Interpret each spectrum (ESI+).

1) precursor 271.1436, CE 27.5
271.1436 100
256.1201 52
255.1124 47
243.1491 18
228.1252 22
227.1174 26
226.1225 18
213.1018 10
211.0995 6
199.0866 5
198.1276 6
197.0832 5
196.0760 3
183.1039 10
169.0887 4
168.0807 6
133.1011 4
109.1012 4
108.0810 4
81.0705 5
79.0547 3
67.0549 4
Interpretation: C16H19N2O2+; most likely C16H18N2O2 as [M+H]+. No structure assigned.
Peaks:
67.0549 = C5H7+
79.0547 = C6H7+
81.0705 = C6H9+
108.0810 = C7H10N+
109.1012 = C8H13+
133.1011 = C10H13+
168.0807 = C12H10N+
183.1039 = C13H13N+•
196.0760 = C13H10NO+
197.0832 = C13H11NO+•
198.1276 = C14H16N+
199.0866 = C12H11N2O+
211.0995 = C14H13NO+•
213.1018 = C13H13N2O+
226.1225 = C15H16NO+
227.1174 = C14H15N2O+
228.1252 = C14H16N2O+•
243.1491 = C15H19N2O+
255.1124 = C15H15N2O2+
256.1201 = C15H16N2O2+•
271.1436 = C16H19N2O2+ precursor

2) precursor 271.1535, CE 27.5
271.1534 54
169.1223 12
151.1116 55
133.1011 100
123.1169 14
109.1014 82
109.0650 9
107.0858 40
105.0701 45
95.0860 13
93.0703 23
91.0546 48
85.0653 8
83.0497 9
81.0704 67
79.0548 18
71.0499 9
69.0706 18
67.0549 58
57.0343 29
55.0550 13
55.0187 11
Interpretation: Ion formula C14H23O5+; adduct and structure open.
Peaks:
55.0187 = C3H3O+
55.0550 = C4H7+
57.0343 = C3H5O+
67.0549 = C5H7+
69.0706 = C5H9+
71.0499 = C4H7O+
79.0548 = C6H7+
81.0704 = C6H9+
83.0497 = C5H7O+
85.0653 = C5H9O+
91.0546 = C7H7+
93.0703 = C7H9+
95.0860 = C7H11+
105.0701 = C8H9+
107.0858 = C8H11+
109.0650 = C7H9O+
109.1014 = C8H13+
123.1169 = C9H15+
133.1011 = C10H13+
151.1116 = C10H15O+
169.1223 = C10H17O2+
271.1534 = C14H23O5+ precursor

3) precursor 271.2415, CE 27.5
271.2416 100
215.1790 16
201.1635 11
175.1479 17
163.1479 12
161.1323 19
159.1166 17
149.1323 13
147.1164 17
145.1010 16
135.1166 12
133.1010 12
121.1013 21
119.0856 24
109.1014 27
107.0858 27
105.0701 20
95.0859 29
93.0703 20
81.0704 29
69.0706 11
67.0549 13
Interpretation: Ion formula C20H31+; adduct and structure open.
Peaks:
67.0549 = C5H7+
69.0706 = C5H9+
81.0704 = C6H9+
93.0703 = C7H9+
95.0859 = C7H11+
105.0701 = C8H9+
107.0858 = C8H11+
109.1014 = C8H13+
119.0856 = C9H11+
121.1013 = C9H13+
133.1010 = C10H13+
135.1166 = C10H15+
145.1010 = C11H13+
147.1164 = C11H15+
149.1323 = C11H17+
159.1166 = C12H15+
161.1323 = C12H17+
163.1479 = C12H19+
175.1479 = C13H19+
201.1635 = C15H21+
215.1790 = C16H23+
271.2416 = C20H31+ precursor

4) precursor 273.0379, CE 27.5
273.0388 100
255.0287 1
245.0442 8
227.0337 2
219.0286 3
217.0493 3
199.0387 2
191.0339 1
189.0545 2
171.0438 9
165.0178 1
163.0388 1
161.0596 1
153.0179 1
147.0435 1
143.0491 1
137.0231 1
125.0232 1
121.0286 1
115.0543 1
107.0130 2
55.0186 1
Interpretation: Best ion formula, uncertain: C14H9O6+.
Candidates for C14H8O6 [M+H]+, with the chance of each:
0.18 Quinalizarin, O=C1c2ccc(O)c(O)c2C(=O)c2c(O)ccc(O)c21
0.05 1,4,5,8-tetrahydroxyanthraquinone, O=C1c2c(O)ccc(O)c2C(=O)c2c(O)ccc(O)c21
0.77 none of these
Peaks:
55.0186 = C3H3O+
121.0286 = C7H5O2+
125.0232 = C6H5O3+
137.0231 = C7H5O3+
143.0491 = C10H7O+
153.0179 = C7H5O4+
165.0178 = C8H5O4+
171.0438 = C11H7O2+
189.0545 = C11H9O3+
191.0339 = C10H7O4+
199.0387 = C12H7O3+
217.0493 = C12H9O4+
219.0286 = C11H7O5+
227.0337 = C13H7O4+
245.0442 = C13H9O5+
273.0388 = C14H9O6+ precursor

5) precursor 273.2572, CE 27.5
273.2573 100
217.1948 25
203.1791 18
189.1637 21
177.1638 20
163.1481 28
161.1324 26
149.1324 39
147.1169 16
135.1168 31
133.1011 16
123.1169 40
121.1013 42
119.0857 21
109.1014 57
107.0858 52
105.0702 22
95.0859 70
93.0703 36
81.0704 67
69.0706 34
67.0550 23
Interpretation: Ion formula C20H33+; adduct and structure open.
Peaks:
67.0550 = C5H7+
69.0706 = C5H9+
81.0704 = C6H9+
93.0703 = C7H9+
95.0859 = C7H11+
105.0702 = C8H9+
107.0858 = C8H11+
109.1014 = C8H13+
119.0857 = C9H11+
121.1013 = C9H13+
123.1169 = C9H15+
133.1011 = C10H13+
135.1168 = C10H15+
147.1169 = C11H15+
149.1324 = C11H17+
161.1324 = C12H17+
163.1481 = C12H19+
177.1638 = C13H21+
189.1637 = C14H21+
203.1791 = C15H23+
217.1948 = C16H25+
273.2573 = C20H33+ precursor

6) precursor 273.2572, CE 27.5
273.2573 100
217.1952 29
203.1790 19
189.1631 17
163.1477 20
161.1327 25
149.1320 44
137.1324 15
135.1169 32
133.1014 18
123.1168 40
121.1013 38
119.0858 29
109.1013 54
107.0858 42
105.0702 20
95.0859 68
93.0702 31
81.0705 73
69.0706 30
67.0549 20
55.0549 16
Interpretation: Ion formula C20H33+; adduct and structure open.
Peaks:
55.0549 = C4H7+
67.0549 = C5H7+
69.0706 = C5H9+
81.0705 = C6H9+
93.0702 = C7H9+
95.0859 = C7H11+
105.0702 = C8H9+
107.0858 = C8H11+
109.1013 = C8H13+
119.0858 = C9H11+
121.1013 = C9H13+
123.1168 = C9H15+
133.1014 = C10H13+
135.1169 = C10H15+
137.1324 = C10H17+
149.1320 = C11H17+
161.1327 = C12H17+
163.1477 = C12H19+
189.1631 = C14H21+
203.1790 = C15H23+
217.1952 = C16H25+
273.2573 = C20H33+ precursor

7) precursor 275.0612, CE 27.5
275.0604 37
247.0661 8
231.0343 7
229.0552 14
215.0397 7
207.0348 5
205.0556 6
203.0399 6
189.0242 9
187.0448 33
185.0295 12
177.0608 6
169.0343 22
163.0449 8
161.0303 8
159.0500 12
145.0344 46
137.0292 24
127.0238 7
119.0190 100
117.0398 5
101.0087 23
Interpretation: Unassigned.

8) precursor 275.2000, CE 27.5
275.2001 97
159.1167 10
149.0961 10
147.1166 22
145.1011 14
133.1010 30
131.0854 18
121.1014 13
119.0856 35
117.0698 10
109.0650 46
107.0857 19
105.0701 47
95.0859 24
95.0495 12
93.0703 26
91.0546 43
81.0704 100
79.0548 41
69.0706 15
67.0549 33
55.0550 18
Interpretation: Ion formula C18H27O2+; adduct and structure open. Class: Fatty Acyls.
Peaks:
55.0550 = C4H7+
67.0549 = C5H7+
69.0706 = C5H9+
79.0548 = C6H7+
81.0704 = C6H9+
91.0546 = C7H7+
93.0703 = C7H9+
95.0495 = C6H7O+
95.0859 = C7H11+
105.0701 = C8H9+
107.0857 = C8H11+
109.0650 = C7H9O+
117.0698 = C9H9+
119.0856 = C9H11+
121.1014 = C9H13+
131.0854 = C10H11+
133.1010 = C10H13+
145.1011 = C11H13+
147.1166 = C11H15+
149.0961 = C10H13O+
159.1167 = C12H15+
275.2001 = C18H27O2+ precursor

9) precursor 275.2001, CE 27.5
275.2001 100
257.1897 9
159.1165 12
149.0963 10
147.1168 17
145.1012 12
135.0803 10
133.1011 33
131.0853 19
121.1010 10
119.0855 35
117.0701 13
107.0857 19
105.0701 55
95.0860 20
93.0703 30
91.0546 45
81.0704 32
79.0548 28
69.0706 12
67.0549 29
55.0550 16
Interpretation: Lipid FA 18:4;O (C18H28O3, [M+H-H2O]+), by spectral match. Only the carbons, unsaturation and extra oxygens of the chain are known. Compound class: fatty acid.
Peaks:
55.0550 = C4H7+
67.0549 = C5H7+
69.0706 = C5H9+
79.0548 = C6H7+
81.0704 = C6H9+
91.0546 = C7H7+
93.0703 = C7H9+
95.0860 = C7H11+
105.0701 = C8H9+
107.0857 = C8H11+
117.0701 = C9H9+
119.0855 = C9H11+
121.1010 = C9H13+
131.0853 = C10H11+
133.1011 = C10H13+
135.0803 = C9H11O+
145.1012 = C11H13+
147.1168 = C11H15+
149.0963 = C10H13O+
159.1165 = C12H15+
257.1897 = C18H25O+
275.2001 = C18H27O2+ precursor

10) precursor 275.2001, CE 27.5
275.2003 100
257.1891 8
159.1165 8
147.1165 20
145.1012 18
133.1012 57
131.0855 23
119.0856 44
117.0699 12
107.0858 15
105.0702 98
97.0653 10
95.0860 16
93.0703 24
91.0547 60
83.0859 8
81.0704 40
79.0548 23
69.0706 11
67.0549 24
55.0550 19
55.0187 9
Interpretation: Ion formula C18H27O2+; adduct and structure open. Class: Fatty Acyls.
Peaks:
55.0187 = C3H3O+
55.0550 = C4H7+
67.0549 = C5H7+
69.0706 = C5H9+
79.0548 = C6H7+
81.0704 = C6H9+
83.0859 = C6H11+
91.0547 = C7H7+
93.0703 = C7H9+
95.0860 = C7H11+
97.0653 = C6H9O+
105.0702 = C8H9+
107.0858 = C8H11+
117.0699 = C9H9+
119.0856 = C9H11+
131.0855 = C10H11+
133.1012 = C10H13+
145.1012 = C11H13+
147.1165 = C11H15+
159.1165 = C12H15+
275.2003 = C18H27O2+ precursor

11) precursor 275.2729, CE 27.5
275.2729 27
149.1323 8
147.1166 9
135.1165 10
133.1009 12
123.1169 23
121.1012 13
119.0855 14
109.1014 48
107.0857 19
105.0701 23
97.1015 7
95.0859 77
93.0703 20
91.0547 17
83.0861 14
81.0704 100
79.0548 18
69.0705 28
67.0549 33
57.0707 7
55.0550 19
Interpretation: Ion formula C20H35+; adduct and structure open.
Candidates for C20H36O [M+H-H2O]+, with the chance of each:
0.06 icosa-9,11,14-trien-8-ol, CCCCCC=CCC=CC=CC(O)CCCCCCC
0.04 6R,7S-Epoxy-3Z,9Z-eicosadiene, CCC=CCC1OC1CC=CCCCCCCCCCC
0.90 none of these
Peaks:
55.0550 = C4H7+
57.0707 = C4H9+
67.0549 = C5H7+
69.0705 = C5H9+
79.0548 = C6H7+
81.0704 = C6H9+
83.0861 = C6H11+
91.0547 = C7H7+
93.0703 = C7H9+
95.0859 = C7H11+
97.1015 = C7H13+
105.0701 = C8H9+
107.0857 = C8H11+
109.1014 = C8H13+
119.0855 = C9H11+
121.1012 = C9H13+
123.1169 = C9H15+
133.1009 = C10H13+
135.1165 = C10H15+
147.1166 = C11H15+
149.1323 = C11H17+
275.2729 = C20H35+ precursor

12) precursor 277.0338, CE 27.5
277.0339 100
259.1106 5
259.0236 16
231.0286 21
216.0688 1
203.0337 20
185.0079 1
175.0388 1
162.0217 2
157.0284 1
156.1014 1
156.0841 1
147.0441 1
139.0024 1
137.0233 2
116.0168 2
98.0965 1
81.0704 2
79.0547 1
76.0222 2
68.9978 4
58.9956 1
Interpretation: C13H9O7+; most likely C13H8O7 as [M+H]+. No structure assigned.
Candidates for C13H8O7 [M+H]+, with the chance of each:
0.10 1,2,3,4,5-pentahydroxyxanthen-9-one, O=c1c2cccc(O)c2oc2c(O)c(O)c(O)c(O)c12
0.09 urolithin M5, O=c1oc2c(O)c(O)ccc2c2c(O)c(O)c(O)cc12
0.05 1,3,5,6,7-pentahydroxy-9H-xanthen-9-one, O=c1c2cc(O)c(O)c(O)c2oc2cc(O)cc(O)c12
0.76 none of these
Peaks:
68.9978 = C3HO2+
137.0233 = C7H5O3+
147.0441 = C9H7O2+
175.0388 = C10H7O3+
185.0079 = C7H5O6+
203.0337 = C11H7O4+
231.0286 = C12H7O5+
259.0236 = C13H7O6+
277.0339 = C13H9O7+ precursor

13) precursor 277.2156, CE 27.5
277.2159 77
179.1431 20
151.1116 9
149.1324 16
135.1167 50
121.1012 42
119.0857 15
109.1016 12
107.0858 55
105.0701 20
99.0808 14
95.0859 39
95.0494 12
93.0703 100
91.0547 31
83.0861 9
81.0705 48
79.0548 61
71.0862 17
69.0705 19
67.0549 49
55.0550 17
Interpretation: Ion formula C18H29O2+; adduct and structure open.
Peaks:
55.0550 = C4H7+
67.0549 = C5H7+
69.0705 = C5H9+
71.0862 = C5H11+
79.0548 = C6H7+
81.0705 = C6H9+
83.0861 = C6H11+
91.0547 = C7H7+
93.0703 = C7H9+
95.0494 = C6H7O+
95.0859 = C7H11+
99.0808 = C6H11O+
105.0701 = C8H9+
107.0858 = C8H11+
109.1016 = C8H13+
119.0857 = C9H11+
121.1012 = C9H13+
135.1167 = C10H15+
149.1324 = C11H17+
151.1116 = C10H15O+
179.1431 = C12H19O+
277.2159 = C18H29O2+ precursor

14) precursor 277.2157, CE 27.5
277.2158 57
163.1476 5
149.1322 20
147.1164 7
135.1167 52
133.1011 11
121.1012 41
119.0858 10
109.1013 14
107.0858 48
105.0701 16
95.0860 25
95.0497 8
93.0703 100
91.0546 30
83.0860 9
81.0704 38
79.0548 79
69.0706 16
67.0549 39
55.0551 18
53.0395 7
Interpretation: Lipid FA 18:3;O (C18H30O3, [M+H-H2O]+), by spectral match. (fatty acid).
Peaks:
55.0551 = C4H7+
67.0549 = C5H7+
69.0706 = C5H9+
79.0548 = C6H7+
81.0704 = C6H9+
83.0860 = C6H11+
91.0546 = C7H7+
93.0703 = C7H9+
95.0497 = C6H7O+
95.0860 = C7H11+
105.0701 = C8H9+
107.0858 = C8H11+
109.1013 = C8H13+
119.0858 = C9H11+
121.1012 = C9H13+
133.1011 = C10H13+
135.1167 = C10H15+
147.1164 = C11H15+
149.1322 = C11H17+
163.1476 = C12H19+
277.2158 = C18H29O2+ precursor

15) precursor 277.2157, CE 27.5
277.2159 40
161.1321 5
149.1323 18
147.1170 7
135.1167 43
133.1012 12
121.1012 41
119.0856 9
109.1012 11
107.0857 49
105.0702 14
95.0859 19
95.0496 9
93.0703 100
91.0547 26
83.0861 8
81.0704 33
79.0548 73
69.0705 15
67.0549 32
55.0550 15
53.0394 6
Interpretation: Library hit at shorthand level: FA 18:3;O | C18H30O3 | [M+H-H2O]+. Belongs to fatty acid.
Peaks:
55.0550 = C4H7+
67.0549 = C5H7+
69.0705 = C5H9+
79.0548 = C6H7+
81.0704 = C6H9+
83.0861 = C6H11+
91.0547 = C7H7+
93.0703 = C7H9+
95.0496 = C6H7O+
95.0859 = C7H11+
105.0702 = C8H9+
107.0857 = C8H11+
109.1012 = C8H13+
119.0856 = C9H11+
121.1012 = C9H13+
133.1012 = C10H13+
135.1167 = C10H15+
147.1170 = C11H15+
149.1323 = C11H17+
161.1321 = C12H17+
277.2159 = C18H29O2+ precursor

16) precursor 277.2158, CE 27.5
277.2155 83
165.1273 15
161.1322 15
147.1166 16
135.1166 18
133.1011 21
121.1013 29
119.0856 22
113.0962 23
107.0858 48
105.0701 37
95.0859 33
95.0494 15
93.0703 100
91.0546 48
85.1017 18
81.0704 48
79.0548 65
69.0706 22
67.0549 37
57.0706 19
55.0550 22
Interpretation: C18H29O2+; most likely C18H28O2 as [M+H]+. No structure assigned.
Peaks:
55.0550 = C4H7+
57.0706 = C4H9+
67.0549 = C5H7+
69.0706 = C5H9+
79.0548 = C6H7+
81.0704 = C6H9+
85.1017 = C6H13+
91.0546 = C7H7+
93.0703 = C7H9+
95.0494 = C6H7O+
95.0859 = C7H11+
105.0701 = C8H9+
107.0858 = C8H11+
113.0962 = C7H13O+
119.0856 = C9H11+
121.1013 = C9H13+
133.1011 = C10H13+
135.1166 = C10H15+
147.1166 = C11H15+
161.1322 = C12H17+
165.1273 = C11H17O+
277.2155 = C18H29O2+ precursor

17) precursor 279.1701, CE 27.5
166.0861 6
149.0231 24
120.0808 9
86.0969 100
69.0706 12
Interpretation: C15H23N2O3+; most likely C15H22N2O3 as [M+H]+. No structure assigned. Class: Carboxylic acids and derivatives.
Candidates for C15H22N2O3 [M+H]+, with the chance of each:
0.17 H-Ile-Phe, CCC(C)C(N)C(=O)NC(Cc1ccccc1)C(=O)O
0.06 H-Leu-Phe-OH, CC(C)CC(N)C(=O)NC(Cc1ccccc1)C(=O)O
0.77 none of these
Peaks:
69.0706 = C5H9+
86.0969 = C5H12N+
120.0808 = C8H10N+
149.0231 = C8H5O3+
166.0861 = C9H12NO2+

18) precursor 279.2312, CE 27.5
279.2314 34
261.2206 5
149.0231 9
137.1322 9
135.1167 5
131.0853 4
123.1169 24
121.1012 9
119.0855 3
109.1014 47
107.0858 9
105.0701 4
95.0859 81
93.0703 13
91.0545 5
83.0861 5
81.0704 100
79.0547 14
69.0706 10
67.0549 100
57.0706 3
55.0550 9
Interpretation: Ion formula C18H31O2+; adduct and structure open. Class: Fatty Acyls.
Peaks:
55.0550 = C4H7+
67.0549 = C5H7+
69.0706 = C5H9+
79.0547 = C6H7+
81.0704 = C6H9+
83.0861 = C6H11+
91.0545 = C7H7+
93.0703 = C7H9+
95.0859 = C7H11+
105.0701 = C8H9+
107.0858 = C8H11+
109.1014 = C8H13+
121.1012 = C9H13+
123.1169 = C9H15+
135.1167 = C10H15+
137.1322 = C10H17+
279.2314 = C18H31O2+ precursor

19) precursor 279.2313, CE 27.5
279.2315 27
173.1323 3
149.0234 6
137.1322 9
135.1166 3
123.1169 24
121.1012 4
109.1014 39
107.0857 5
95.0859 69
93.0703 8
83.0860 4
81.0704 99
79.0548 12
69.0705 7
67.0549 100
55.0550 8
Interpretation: Ion formula C18H31O2+; adduct and structure open. Class: Fatty Acyls.
Peaks:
55.0550 = C4H7+
67.0549 = C5H7+
69.0705 = C5H9+
79.0548 = C6H7+
81.0704 = C6H9+
93.0703 = C7H9+
95.0859 = C7H11+
107.0857 = C8H11+
109.1014 = C8H13+
121.1012 = C9H13+
123.1169 = C9H15+
137.1322 = C10H17+
279.2315 = C18H31O2+ precursor

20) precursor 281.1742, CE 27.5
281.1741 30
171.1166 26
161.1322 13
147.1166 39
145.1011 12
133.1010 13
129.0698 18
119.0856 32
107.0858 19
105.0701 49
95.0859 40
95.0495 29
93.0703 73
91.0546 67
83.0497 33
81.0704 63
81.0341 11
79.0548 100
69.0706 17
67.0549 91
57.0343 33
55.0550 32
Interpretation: Ion formula C16H25O4+; adduct and structure open.
Peaks:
55.0550 = C4H7+
57.0343 = C3H5O+
67.0549 = C5H7+
69.0706 = C5H9+
79.0548 = C6H7+
81.0341 = C5H5O+
81.0704 = C6H9+
83.0497 = C5H7O+
91.0546 = C7H7+
93.0703 = C7H9+
95.0495 = C6H7O+
95.0859 = C7H11+
105.0701 = C8H9+
107.0858 = C8H11+
119.0856 = C9H11+
129.0698 = C10H9+
133.1010 = C10H13+
145.1011 = C11H13+
147.1166 = C11H15+
161.1322 = C12H17+
171.1166 = C13H15+
281.1741 = C16H25O4+ precursor

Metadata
Source given for the study: Bombax ceiba
MS platform: Q Exactive
Title: Reference metabolome of Bombax ceiba, several tissues, redundant spectra removed
